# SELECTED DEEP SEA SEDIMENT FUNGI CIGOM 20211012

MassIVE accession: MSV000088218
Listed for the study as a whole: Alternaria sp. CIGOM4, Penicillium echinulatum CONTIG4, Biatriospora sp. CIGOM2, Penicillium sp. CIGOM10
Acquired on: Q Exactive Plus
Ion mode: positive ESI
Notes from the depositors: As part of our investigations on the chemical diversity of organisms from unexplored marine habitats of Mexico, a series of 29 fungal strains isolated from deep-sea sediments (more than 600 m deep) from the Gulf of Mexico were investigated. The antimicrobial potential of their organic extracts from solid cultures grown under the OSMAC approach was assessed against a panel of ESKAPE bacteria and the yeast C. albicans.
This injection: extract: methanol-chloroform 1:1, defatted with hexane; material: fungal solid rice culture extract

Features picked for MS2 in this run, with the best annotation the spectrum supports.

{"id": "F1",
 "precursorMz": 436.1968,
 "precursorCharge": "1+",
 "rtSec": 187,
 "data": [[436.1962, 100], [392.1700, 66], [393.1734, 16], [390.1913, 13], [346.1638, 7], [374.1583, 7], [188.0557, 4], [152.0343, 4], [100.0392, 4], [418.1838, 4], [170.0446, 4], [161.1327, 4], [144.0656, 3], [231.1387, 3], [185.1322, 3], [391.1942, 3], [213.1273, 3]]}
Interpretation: Composition C22H30NO8+; not identified further.
Peak formulas, by exact mass: 436.1962: C22H30NO8+ (precursor); 392.1700: C20H26NO7+ loss of C2H4O; 390.1913: C21H28NO6+ loss of CH2O2; 346.1638: C19H24NO5+ loss of C3H6O3; 231.1387: C15H19O2+; 213.1273: C15H17O+; 188.0557: C7H10NO5+; 185.1322: C14H17+; 170.0446: C7H8NO4+; 152.0343: C7H6NO3+; 144.0656: C6H10NO3+; 100.0392: C4H6NO2+

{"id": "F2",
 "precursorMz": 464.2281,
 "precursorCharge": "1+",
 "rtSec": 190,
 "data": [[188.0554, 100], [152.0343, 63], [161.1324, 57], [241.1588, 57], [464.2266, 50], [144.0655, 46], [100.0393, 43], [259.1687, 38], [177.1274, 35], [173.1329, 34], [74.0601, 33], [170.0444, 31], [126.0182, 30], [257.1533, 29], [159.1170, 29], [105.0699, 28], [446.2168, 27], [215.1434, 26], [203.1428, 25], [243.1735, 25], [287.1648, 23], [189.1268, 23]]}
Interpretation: Composition C24H34NO8+; not identified further.
Peak formulas, by exact mass: 464.2266: C24H34NO8+ (precursor); 446.2168: C24H32NO7+ loss of H2O; 287.1648: C18H23O3+; 259.1687: C17H23O2+; 257.1533: C17H21O2+; 243.1735: C17H23O+; 241.1588: C17H21O+; 215.1434: C15H19O+; 203.1428: C14H19O+; 189.1268: C13H17O+; 188.0554: C7H10NO5+; 177.1274: C12H17O+; 170.0444: C7H8NO4+; 152.0343: C7H6NO3+; 144.0655: C6H10NO3+; 126.0182: C5H4NO3+; 105.0699: C8H9+; 100.0393: C4H6NO2+; 74.0601: C3H8NO+

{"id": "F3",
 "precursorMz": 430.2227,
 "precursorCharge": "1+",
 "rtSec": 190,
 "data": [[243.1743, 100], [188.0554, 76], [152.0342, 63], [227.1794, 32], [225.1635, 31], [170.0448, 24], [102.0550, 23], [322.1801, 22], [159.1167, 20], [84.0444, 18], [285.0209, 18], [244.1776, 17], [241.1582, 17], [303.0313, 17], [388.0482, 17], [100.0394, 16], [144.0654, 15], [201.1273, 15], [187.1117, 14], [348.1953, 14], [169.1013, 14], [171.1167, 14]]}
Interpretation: C24H32NO6+; most likely C24H31NO6 as [M+H]+. No structure assigned.
Peak formulas, by exact mass: 348.1953: C23H26NO2+ loss of CH6O4; 322.1801: C21H24NO2+; 243.1743: C17H23O+; 241.1582: C17H21O+; 227.1794: C17H23+; 225.1635: C17H21+; 201.1273: C14H17O+; 188.0554: C7H10NO5+; 187.1117: C13H15O+; 171.1167: C13H15+; 170.0448: C7H8NO4+; 169.1013: C13H13+; 152.0342: C7H6NO3+; 144.0654: C6H10NO3+; 102.0550: C4H8NO2+; 100.0394: C4H6NO2+; 84.0444: C4H6NO+

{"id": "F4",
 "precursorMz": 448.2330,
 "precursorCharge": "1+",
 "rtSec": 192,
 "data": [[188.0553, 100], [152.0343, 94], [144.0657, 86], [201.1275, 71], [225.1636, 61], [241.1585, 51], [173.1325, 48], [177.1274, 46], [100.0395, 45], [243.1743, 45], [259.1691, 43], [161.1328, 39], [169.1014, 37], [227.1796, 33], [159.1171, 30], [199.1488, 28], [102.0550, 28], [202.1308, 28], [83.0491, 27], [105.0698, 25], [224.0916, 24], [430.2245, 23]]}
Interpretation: C24H34NO7+; most likely C24H33NO7 as [M+H]+. No structure assigned.
Peak formulas, by exact mass: 259.1691: C17H23O2+; 243.1743: C17H23O+; 241.1585: C17H21O+; 227.1796: C17H23+; 225.1636: C17H21+; 224.0916: C11H14NO4+; 201.1275: C14H17O+; 199.1488: C15H19+; 188.0553: C7H10NO5+; 177.1274: C12H17O+; 169.1014: C13H13+; 152.0343: C7H6NO3+; 144.0657: C6H10NO3+; 105.0698: C8H9+; 102.0550: C4H8NO2+; 100.0395: C4H6NO2+; 83.0491: C5H7O+

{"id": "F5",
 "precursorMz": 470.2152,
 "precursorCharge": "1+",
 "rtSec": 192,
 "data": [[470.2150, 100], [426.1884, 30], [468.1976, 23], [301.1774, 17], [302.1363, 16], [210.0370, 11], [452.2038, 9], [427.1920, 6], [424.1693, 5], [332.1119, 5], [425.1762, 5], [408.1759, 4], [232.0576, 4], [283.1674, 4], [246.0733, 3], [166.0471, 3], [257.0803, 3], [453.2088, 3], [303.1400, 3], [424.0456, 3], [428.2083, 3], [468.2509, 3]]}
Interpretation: C24H33NNaO7+; most likely C24H33NO7 as [M+Na]+. No structure assigned.
Peak formulas, by exact mass: 470.2150: C24H33NNaO7+ (precursor); 452.2038: C24H31NNaO6+ loss of H2O; 428.2083: C24H30NO6+ loss of H3NaO; 426.1884: C22H29NNaO6+ loss of C2H4O; 332.1119: C17H18NO6+; 302.1363: C15H21NNaO4+; 301.1774: C17H26NaO3+; 283.1674: C17H24NaO2+; 257.0803: C15H13O4+; 246.0733: C11H13NNaO4+; 232.0576: C10H11NNaO4+; 210.0370: C7H9NNaO5+; 166.0471: C6H9NNaO3+

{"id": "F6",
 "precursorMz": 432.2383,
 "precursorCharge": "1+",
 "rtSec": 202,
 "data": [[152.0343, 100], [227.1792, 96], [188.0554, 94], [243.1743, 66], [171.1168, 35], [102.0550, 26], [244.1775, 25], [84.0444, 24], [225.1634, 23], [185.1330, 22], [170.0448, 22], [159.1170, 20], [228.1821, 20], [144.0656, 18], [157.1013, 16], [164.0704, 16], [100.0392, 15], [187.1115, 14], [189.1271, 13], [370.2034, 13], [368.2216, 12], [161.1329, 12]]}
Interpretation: C24H34NO6+; most likely C24H33NO6 as [M+H]+. No structure assigned.
Peak formulas, by exact mass: 368.2216: C23H30NO3+ loss of CH2O2 + H2O; 243.1743: C17H23O+; 227.1792: C17H23+; 225.1634: C17H21+; 189.1271: C13H17O+; 188.0554: C7H10NO5+; 187.1115: C13H15O+; 185.1330: C14H17+; 171.1168: C13H15+; 170.0448: C7H8NO4+; 164.0704: C9H10NO2+; 157.1013: C12H13+; 152.0343: C7H6NO3+; 144.0656: C6H10NO3+; 102.0550: C4H8NO2+; 100.0392: C4H6NO2+; 84.0444: C4H6NO+

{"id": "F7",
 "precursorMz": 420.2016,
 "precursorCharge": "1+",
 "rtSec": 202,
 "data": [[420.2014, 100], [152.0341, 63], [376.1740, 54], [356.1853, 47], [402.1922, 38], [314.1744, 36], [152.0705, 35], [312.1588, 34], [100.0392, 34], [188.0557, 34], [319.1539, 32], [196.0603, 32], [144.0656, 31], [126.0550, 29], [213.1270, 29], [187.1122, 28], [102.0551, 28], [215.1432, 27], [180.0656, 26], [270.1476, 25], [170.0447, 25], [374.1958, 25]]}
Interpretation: C22H30NO7+; most likely C22H29NO7 as [M+H]+. No structure assigned.
Peak formulas, by exact mass: 420.2014: C22H30NO7+ (precursor); 402.1922: C22H28NO6+ loss of H2O; 374.1958: C21H28NO5+ loss of CH2O2; 356.1853: C21H26NO4+ loss of CH2O2 + H2O; 319.1539: C18H23O5+; 314.1744: C19H24NO3+; 312.1588: C19H22NO3+; 215.1432: C15H19O+; 213.1270: C15H17O+; 196.0603: C9H10NO4+; 188.0557: C7H10NO5+; 187.1122: C13H15O+; 180.0656: C9H10NO3+; 170.0447: C7H8NO4+; 152.0705: C8H10NO2+; 152.0341: C7H6NO3+; 144.0656: C6H10NO3+; 126.0550: C6H8NO2+; 102.0551: C4H8NO2+; 100.0392: C4H6NO2+

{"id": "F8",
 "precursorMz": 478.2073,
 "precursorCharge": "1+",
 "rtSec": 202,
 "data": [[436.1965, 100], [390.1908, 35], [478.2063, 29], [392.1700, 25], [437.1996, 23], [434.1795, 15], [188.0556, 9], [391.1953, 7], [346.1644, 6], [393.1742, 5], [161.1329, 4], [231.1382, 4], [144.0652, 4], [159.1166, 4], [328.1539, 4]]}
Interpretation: C24H32NO9+; most likely C24H31NO9 as [M+H]+. No structure assigned.
Peak formulas, by exact mass: 478.2063: C24H32NO9+ (precursor); 436.1965: C22H30NO8+ loss of C2H2O; 434.1795: C22H28NO8+ loss of C2H4O; 392.1700: C20H26NO7+ loss of C4H6O2; 390.1908: C21H28NO6+ loss of C3H4O3; 346.1644: C19H24NO5+; 328.1539: C19H22NO4+; 231.1382: C15H19O2+; 188.0556: C7H10NO5+; 144.0652: C6H10NO3+

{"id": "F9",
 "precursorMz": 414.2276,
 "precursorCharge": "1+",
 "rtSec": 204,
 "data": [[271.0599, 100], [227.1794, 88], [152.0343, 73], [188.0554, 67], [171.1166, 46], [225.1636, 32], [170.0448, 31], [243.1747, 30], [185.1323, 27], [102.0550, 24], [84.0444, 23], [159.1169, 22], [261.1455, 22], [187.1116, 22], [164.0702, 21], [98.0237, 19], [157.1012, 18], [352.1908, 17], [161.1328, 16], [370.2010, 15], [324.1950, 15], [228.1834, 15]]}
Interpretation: C24H32NO5+; most likely C24H31NO5 as [M+H]+. No structure assigned.
Peak formulas, by exact mass: 370.2010: C22H28NO4+ loss of C2H4O; 352.1908: C22H26NO3+ loss of C2H6O2; 324.1950: C21H26NO2+ loss of C3H6O3; 271.0599: C15H11O5+; 243.1747: C17H23O+; 227.1794: C17H23+; 225.1636: C17H21+; 188.0554: C7H10NO5+; 187.1116: C13H15O+; 185.1323: C14H17+; 171.1166: C13H15+; 170.0448: C7H8NO4+; 164.0702: C9H10NO2+; 157.1012: C12H13+; 152.0343: C7H6NO3+; 102.0550: C4H8NO2+; 98.0237: C4H4NO2+; 84.0444: C4H6NO+

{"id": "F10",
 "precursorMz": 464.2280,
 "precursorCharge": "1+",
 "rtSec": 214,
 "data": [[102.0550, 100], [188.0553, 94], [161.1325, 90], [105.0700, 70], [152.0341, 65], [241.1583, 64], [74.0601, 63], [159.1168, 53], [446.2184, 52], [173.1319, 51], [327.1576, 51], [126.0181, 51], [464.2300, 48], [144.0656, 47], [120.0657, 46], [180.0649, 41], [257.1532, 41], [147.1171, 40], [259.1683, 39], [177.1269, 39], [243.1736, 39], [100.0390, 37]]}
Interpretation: C24H34NO8+; most likely C24H33NO8 as [M+H]+. No structure assigned.
Peak formulas, by exact mass: 464.2300: C24H34NO8+ (precursor); 446.2184: C24H32NO7+ loss of H2O; 259.1683: C17H23O2+; 257.1532: C17H21O2+; 243.1736: C17H23O+; 241.1583: C17H21O+; 188.0553: C7H10NO5+; 180.0649: C9H10NO3+; 177.1269: C12H17O+; 152.0341: C7H6NO3+; 147.1171: C11H15+; 144.0656: C6H10NO3+; 126.0181: C5H4NO3+; 120.0657: C4H10NO3+; 105.0700: C8H9+; 102.0550: C4H8NO2+; 100.0390: C4H6NO2+; 74.0601: C3H8NO+

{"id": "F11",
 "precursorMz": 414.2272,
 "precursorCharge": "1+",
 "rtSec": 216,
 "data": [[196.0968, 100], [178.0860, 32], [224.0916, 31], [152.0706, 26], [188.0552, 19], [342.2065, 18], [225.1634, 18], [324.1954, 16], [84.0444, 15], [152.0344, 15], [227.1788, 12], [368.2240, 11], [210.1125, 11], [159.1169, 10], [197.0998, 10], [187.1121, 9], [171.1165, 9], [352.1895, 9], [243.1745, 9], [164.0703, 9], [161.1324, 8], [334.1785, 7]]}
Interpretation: C24H32NO5+; most likely C24H31NO5 as [M+H]+. No structure assigned.
Peak formulas, by exact mass: 352.1895: C22H26NO3+ loss of C2H6O2; 342.2065: C21H28NO3+ loss of C3H4O2; 324.1954: C21H26NO2+ loss of C3H6O3; 243.1745: C17H23O+; 227.1788: C17H23+; 225.1634: C17H21+; 224.0916: C11H14NO4+; 210.1125: C11H16NO3+; 196.0968: C10H14NO3+; 188.0552: C7H10NO5+; 187.1121: C13H15O+; 178.0860: C10H12NO2+; 171.1165: C13H15+; 164.0703: C9H10NO2+; 152.0706: C8H10NO2+; 152.0344: C7H6NO3+; 84.0444: C4H6NO+

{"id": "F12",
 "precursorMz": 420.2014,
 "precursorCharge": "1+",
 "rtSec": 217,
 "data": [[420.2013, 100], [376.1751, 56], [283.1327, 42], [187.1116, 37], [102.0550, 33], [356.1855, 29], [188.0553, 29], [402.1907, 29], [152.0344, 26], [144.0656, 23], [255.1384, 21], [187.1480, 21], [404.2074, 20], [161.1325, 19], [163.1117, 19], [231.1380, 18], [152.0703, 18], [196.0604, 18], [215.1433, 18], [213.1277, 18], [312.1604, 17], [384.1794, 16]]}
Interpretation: Composition C22H30NO7+; not identified further.
Peak formulas, by exact mass: 420.2013: C22H30NO7+ (precursor); 402.1907: C22H28NO6+ loss of H2O; 384.1794: C22H26NO5+ loss of 2 H2O; 376.1751: C20H26NO6+ loss of C2H4O; 356.1855: C21H26NO4+ loss of CH2O2 + H2O; 312.1604: C19H22NO3+; 283.1327: C18H19O3+; 255.1384: C17H19O2+; 231.1380: C15H19O2+; 215.1433: C15H19O+; 213.1277: C15H17O+; 196.0604: C9H10NO4+; 188.0553: C7H10NO5+; 187.1480: C14H19+; 187.1116: C13H15O+; 163.1117: C11H15O+; 152.0703: C8H10NO2+; 152.0344: C7H6NO3+; 144.0656: C6H10NO3+; 102.0550: C4H8NO2+
